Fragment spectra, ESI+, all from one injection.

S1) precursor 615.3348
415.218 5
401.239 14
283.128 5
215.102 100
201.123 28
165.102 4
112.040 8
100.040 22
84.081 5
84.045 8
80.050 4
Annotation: Level 3: related to the [M+H]+ ion of desmethylenylnocardamine, O=C1CCC(=O)N(O)CCCCCNC(=O)CCC(=O)N(O)CCCCNC(=O)CCC(=O)N(O)CCCCCN1, with +CO (+27.9949 Da). Ion C27H47N6O10+, neutral C27H46N6O10. The formula is firmer than the structure. RT = 4.4 min.
Peaks: m/z 84.045 C4H6NO+ | m/z 84.081 C5H10N+ | m/z 100.040 C4H6NO2+ | m/z 112.040 C5H6NO2+ | m/z 165.102 C9H13N2O+ | m/z 201.123 C9H17N2O3+ | m/z 215.102 C9H15N2O4+ | m/z 283.128 C13H19N2O5+ | m/z 415.218 C18H31N4O7+

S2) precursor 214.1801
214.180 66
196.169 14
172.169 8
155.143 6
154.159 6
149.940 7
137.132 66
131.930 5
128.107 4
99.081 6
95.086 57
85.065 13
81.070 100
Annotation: Ion formula C12H24NO2+; adduct and structure open. RT = 4.4 min.
Peaks: m/z 81.070 C6H9+ | m/z 85.065 C5H9O+ | m/z 95.086 C7H11+ | m/z 99.081 C6H11O+ | m/z 128.107 C7H14NO+ (C5H10O lost) | m/z 137.132 C10H17+ (C2H7NO2 lost) | m/z 154.159 C10H20N+ (C2H4O2 lost) | m/z 155.143 C10H19O+ (C2H5NO lost) | m/z 172.169 C10H22NO+ (C2H2O lost) | m/z 196.169 C12H22NO+ (H2O lost) | m/z 214.180 precursor

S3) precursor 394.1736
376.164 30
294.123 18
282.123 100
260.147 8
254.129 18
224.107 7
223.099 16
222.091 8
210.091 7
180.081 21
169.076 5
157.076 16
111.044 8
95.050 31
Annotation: C22H24N3O4+; most likely C22H23N3O4 as [M+H]+. No structure assigned. RT = 4.6 min.
Peaks: m/z 95.050 C6H7O+ | m/z 111.044 C6H7O2+ | m/z 157.076 C10H9N2+ | m/z 169.076 C11H9N2+ | m/z 180.081 C13H10N+ | m/z 210.091 C14H12NO+ | m/z 222.091 C15H12NO+ | m/z 223.099 C15H13NO+• | m/z 224.107 C15H14NO+ | m/z 254.129 C15H16N3O+ | m/z 282.123 C16H16N3O2+ | m/z 294.123 C17H16N3O2+

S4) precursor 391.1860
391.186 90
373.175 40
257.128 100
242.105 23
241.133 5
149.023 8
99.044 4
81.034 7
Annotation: C20H27N2O6+; most likely C20H26N2O6 as [M+H]+. No structure assigned. RT = 4.7 min.
Peaks: m/z 81.034 C5H5O+ | m/z 99.044 C5H7O2+ | m/z 149.023 C8H5O3+ | m/z 241.133 C15H17N2O+ | m/z 242.105 C14H14N2O2+• | m/z 257.128 C15H17N2O2+ | m/z 373.175 C20H25N2O5+ (H2O lost) | m/z 391.186 precursor

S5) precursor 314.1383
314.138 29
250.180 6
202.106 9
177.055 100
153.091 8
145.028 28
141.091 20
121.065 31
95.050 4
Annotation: Tentative: feruloyltyramine (C18H19NO4, [M+H]+), COc1cc(C=CC(=O)NCCc2ccc(O)cc2)ccc1O, or a close isomer. Class: Benzenoids / Phenols. RT = 4.7 min.
Peaks: m/z 121.065 C8H9O+ | m/z 145.028 C9H5O2+ | m/z 177.055 C10H9O3+ | m/z 314.138 precursor

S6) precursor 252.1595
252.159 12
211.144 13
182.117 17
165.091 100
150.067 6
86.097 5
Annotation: Ion formula C14H22NO3+; adduct and structure open. Likely class: Benzene and substituted derivatives. RT = 4.7 min.
Peaks: m/z 86.097 C5H12N+ | m/z 165.091 C10H13O2+ (C4H9NO lost) | m/z 182.117 C10H16NO2+ (C4H6O lost) | m/z 252.159 precursor

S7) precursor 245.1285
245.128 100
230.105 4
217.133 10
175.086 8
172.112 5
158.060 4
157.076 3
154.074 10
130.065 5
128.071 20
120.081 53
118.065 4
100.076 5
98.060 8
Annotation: Ion formula C14H17N2O2+; adduct and structure open. RT = 4.7 min.
Peaks: m/z 98.060 C5H8NO+ | m/z 100.076 C5H10NO+ | m/z 118.065 C8H8N+ | m/z 120.081 C8H10N+ | m/z 128.071 C6H10NO2+ | m/z 130.065 C9H8N+ | m/z 154.074 C7H10N2O2+• | m/z 157.076 C10H9N2+ (C4H8O2 lost) | m/z 158.060 C10H8NO+ (C4H9NO lost) | m/z 172.112 C12H14N+ (C2H3NO2 lost) | m/z 175.086 C10H11N2O+ (C4H6O lost) | m/z 217.133 C13H17N2O+ (CO lost) | m/z 245.128 precursor

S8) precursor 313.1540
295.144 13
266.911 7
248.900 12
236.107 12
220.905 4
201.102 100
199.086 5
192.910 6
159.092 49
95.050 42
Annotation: C18H21N2O3+; most likely C18H20N2O3 as [M+H]+. No structure assigned. RT = 4.8 min.
Peaks: m/z 95.050 C6H7O+ | m/z 159.092 C10H11N2+ | m/z 199.086 C12H11N2O+ | m/z 201.102 C12H13N2O+ | m/z 236.107 C16H14NO+ (C2H7NO2 lost) | m/z 295.144 C18H19N2O2+ (H2O lost)

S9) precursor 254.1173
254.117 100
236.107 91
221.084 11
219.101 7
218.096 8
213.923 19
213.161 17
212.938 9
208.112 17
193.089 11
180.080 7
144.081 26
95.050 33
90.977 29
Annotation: Ion formula C16H16NO2+; adduct and structure open. RT = 4.8 min.
Peaks: m/z 95.050 C6H7O+ | m/z 144.081 C10H10N+ | m/z 180.080 C13H10N+ (C3H6O2 lost) | m/z 193.089 C14H11N+• | m/z 208.112 C15H14N+ (CH2O2 lost) | m/z 218.096 C16H12N+ (2 H2O lost) | m/z 221.084 C15H11NO+• | m/z 236.107 C16H14NO+ (H2O lost) | m/z 254.117 precursor

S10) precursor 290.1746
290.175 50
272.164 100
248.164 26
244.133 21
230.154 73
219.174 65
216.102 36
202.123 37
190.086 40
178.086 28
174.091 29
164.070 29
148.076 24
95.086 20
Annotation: Ion formula C17H24NO3+; adduct and structure open. RT = 4.9 min.
Peaks: m/z 95.086 C7H11+ | m/z 148.076 C9H10NO+ | m/z 164.070 C9H10NO2+ | m/z 174.091 C11H12NO+ | m/z 178.086 C10H12NO2+ | m/z 190.086 C11H12NO2+ | m/z 202.123 C13H16NO+ (C4H8O2 lost) | m/z 216.102 C13H14NO2+ (C4H10O lost) | m/z 219.174 C15H23O+ (C2HNO2 lost) | m/z 230.154 C15H20NO+ (C2H4O2 lost) | m/z 244.133 C15H18NO2+ (C2H6O lost) | m/z 248.164 C15H22NO2+ (C2H2O lost) | m/z 272.164 C17H22NO2+ (H2O lost) | m/z 290.175 precursor

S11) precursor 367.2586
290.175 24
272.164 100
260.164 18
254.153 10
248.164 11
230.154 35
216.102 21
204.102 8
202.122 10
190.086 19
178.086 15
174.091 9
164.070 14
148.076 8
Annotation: C20H35N2O4+; most likely C20H31NO4 as [M+NH4]+. No structure assigned. RT = 4.9 min.
Peaks: m/z 148.076 C9H10NO+ | m/z 164.070 C9H10NO2+ | m/z 174.091 C11H12NO+ | m/z 178.086 C10H12NO2+ | m/z 190.086 C11H12NO2+ | m/z 248.164 C15H22NO2+ | m/z 254.153 C17H20NO+ | m/z 272.164 C17H22NO2+ (C3H13NO2 lost) | m/z 290.175 C17H24NO3+ (C3H11NO lost)

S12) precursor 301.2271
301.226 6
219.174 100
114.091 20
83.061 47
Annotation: C19H29N2O+; most likely C19H28N2O as [M+H]+. No structure assigned. Likely class: Benzene and substituted derivatives. RT = 5.0 min.
Peaks: m/z 83.061 C4H7N2+ | m/z 114.091 C6H12NO+ | m/z 219.174 C15H23O+ (C4H6N2 lost) | m/z 301.226 precursor
Chance of each structure: 2,6-ditert-butyl-4-[(2-methylimidazol-1-yl)methyl]phenol, Cc1nccn1Cc1cc(C(C)(C)C)c(O)c(C(C)(C)C)c1 as [M+H]+, p=13% | C[n+]1ccn(Cc2cc(C(C)(C)C)c(O)c(C(C)(C)C)c2)c1 as [M]+, p=9% | other, p=78%

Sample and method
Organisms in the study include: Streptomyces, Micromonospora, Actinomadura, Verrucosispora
Instrument: Q Exactive
Study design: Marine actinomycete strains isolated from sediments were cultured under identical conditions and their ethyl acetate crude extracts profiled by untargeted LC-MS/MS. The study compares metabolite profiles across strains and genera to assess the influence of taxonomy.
Run details: strain: PTE-024; material: bacterial culture crude extract; time: 7 days; extract: ethyl acetate; medium: medium A1; method: Q Exactive, C18, positive mode
Data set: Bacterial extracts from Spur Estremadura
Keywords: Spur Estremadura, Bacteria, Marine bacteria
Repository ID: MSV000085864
